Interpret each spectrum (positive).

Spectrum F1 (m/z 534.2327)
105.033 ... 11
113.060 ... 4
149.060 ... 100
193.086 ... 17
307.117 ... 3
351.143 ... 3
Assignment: C27H36NO10+; most likely C27H32O10 as [M+NH4]+. No structure assigned. RT = 311 s.
Candidates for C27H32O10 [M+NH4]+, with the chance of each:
  O=C(CCCC(=O)OCCOCCOC(=O)c1ccccc1)OCCOCCOC(=O)c1ccccc1 (in silico) (0.20)
  other (0.80)
Peak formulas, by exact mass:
  193.086 = C11H13O3+
  149.060 = C9H9O2+
  113.060 = C6H9O2+
  105.033 = C7H5O+

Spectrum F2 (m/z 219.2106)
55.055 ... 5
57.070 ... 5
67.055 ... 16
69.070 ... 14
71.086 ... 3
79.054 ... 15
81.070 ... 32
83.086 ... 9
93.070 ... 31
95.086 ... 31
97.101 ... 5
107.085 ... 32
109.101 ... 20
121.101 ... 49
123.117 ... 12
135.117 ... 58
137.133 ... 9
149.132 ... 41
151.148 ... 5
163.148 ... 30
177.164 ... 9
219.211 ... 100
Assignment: The ion is C16H27+. RT = 310 s.
Peak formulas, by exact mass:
  219.211 = precursor
  177.164 = C13H21+ (loss of C3H6)
  163.148 = C12H19+ (loss of C4H8)
  151.148 = C11H19+ (loss of C5H8)
  149.132 = C11H17+ (loss of C5H10)
  137.133 = C10H17+ (loss of C6H10)
  135.117 = C10H15+ (loss of C6H12)
  123.117 = C9H15+ (loss of C7H12)
  121.101 = C9H13+ (loss of C7H14)
  109.101 = C8H13+
  107.085 = C8H11+
  97.101 = C7H13+
  95.086 = C7H11+
  93.070 = C7H9+
  83.086 = C6H11+
  81.070 = C6H9+
  79.054 = C6H7+
  71.086 = C5H11+
  69.070 = C5H9+
  67.055 = C5H7+
  57.070 = C4H9+
  55.055 = C4H7+

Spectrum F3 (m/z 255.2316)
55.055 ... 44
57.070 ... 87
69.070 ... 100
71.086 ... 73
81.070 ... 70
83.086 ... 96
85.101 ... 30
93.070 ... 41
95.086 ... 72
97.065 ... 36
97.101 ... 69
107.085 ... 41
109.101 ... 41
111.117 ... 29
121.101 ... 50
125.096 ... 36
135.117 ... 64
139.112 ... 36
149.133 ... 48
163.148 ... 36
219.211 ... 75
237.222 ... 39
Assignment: The ion is C16H31O2+. RT = 307 s.
Peak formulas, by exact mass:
  237.222 = C16H29O+ (loss of H2O)
  219.211 = C16H27+ (loss of 2 H2O)
  139.112 = C9H15O+
  135.117 = C10H15+
  125.096 = C8H13O+
  121.101 = C9H13+
  111.117 = C8H15+
  109.101 = C8H13+
  107.085 = C8H11+
  97.101 = C7H13+
  97.065 = C6H9O+
  95.086 = C7H11+
  93.070 = C7H9+
  85.101 = C6H13+
  83.086 = C6H11+
  81.070 = C6H9+
  71.086 = C5H11+
  69.070 = C5H9+
  57.070 = C4H9+
  55.055 = C4H7+

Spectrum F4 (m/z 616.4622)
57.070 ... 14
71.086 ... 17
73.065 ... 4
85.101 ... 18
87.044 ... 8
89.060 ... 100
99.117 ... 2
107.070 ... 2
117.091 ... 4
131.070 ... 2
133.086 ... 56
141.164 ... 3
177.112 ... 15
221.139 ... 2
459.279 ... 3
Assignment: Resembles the [M+NH4]+ spectrum of Polidocanol (CCCCCCCCCCCCOCCOCCOCCOCCOCCOCCOCCOCCOCCO, m/z 600.4681); the precursor differs by +O. So [M+NH4]+ of C30H62O11. Suggests an extra oxygen (hydroxylated or oxidized form). The link is tentative. RT = 315 s.
Peak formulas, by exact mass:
  221.139 = C10H21O5+
  177.112 = C8H17O4+
  133.086 = C6H13O3+
  131.070 = C6H11O3+
  117.091 = C6H13O2+
  107.070 = C4H11O3+
  99.117 = C7H15+
  89.060 = C4H9O2+
  87.044 = C4H7O2+
  85.101 = C6H13+
  73.065 = C4H9O+
  71.086 = C5H11+
  57.070 = C4H9+

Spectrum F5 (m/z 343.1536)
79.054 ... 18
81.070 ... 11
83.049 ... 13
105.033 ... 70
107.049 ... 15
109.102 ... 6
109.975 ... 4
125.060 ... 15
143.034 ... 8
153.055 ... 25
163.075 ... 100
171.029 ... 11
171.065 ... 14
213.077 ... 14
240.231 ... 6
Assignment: The ion is C20H23O5+. RT = 318 s.
Peak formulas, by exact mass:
  213.077 = C10H13O5+
  171.065 = C8H11O4+
  171.029 = C7H7O5+
  163.075 = C10H11O2+
  153.055 = C8H9O3+
  143.034 = C6H7O4+
  125.060 = C7H9O2+
  109.102 = C8H13+
  107.049 = C7H7O+
  105.033 = C7H5O+
  83.049 = C5H7O+
  81.070 = C6H9+
  79.054 = C6H7+

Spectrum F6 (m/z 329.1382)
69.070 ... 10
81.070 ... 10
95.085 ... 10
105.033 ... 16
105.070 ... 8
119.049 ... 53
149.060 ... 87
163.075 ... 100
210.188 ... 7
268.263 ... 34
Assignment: The ion is C19H21O5+. RT = 308 s.
Peak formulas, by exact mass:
  163.075 = C10H11O2+
  149.060 = C9H9O2+
  119.049 = C8H7O+
  105.070 = C8H9+
  105.033 = C7H5O+
  95.085 = C7H11+
  81.070 = C6H9+
  69.070 = C5H9+

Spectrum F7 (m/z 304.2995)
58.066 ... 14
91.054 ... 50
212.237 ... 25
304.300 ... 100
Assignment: The ion is C21H38N+. RT = 319 s.
Peak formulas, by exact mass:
  304.300 = precursor
  212.237 = C14H30N+ (loss of C7H8)
  91.054 = C7H7+
  58.066 = C3H8N+

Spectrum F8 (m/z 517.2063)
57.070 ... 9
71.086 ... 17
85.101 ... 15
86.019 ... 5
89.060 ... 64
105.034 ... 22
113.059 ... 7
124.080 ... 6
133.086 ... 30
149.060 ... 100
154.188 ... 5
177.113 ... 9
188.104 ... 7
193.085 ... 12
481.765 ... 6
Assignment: Ion formula probably C27H33O10+. RT = 312 s.
Peak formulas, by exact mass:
  193.085 = C11H13O3+
  177.113 = C8H17O4+
  149.060 = C9H9O2+
  133.086 = C6H13O3+
  113.059 = C6H9O2+
  105.034 = C7H5O+
  89.060 = C4H9O2+
  85.101 = C6H13+
  71.086 = C5H11+
  57.070 = C4H9+

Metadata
Sample origin: Homo sapiens
Acquired on: Q Exactive
Method: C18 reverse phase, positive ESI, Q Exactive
Clinical group: Staphylococcus aureus device infection
Material: nasal cavity swab
Treatment: bacteriophage therapy with antibiotics
Extract: ethanol-water (1:1)
Time: day 13
Study: Bacteriophage
MassIVE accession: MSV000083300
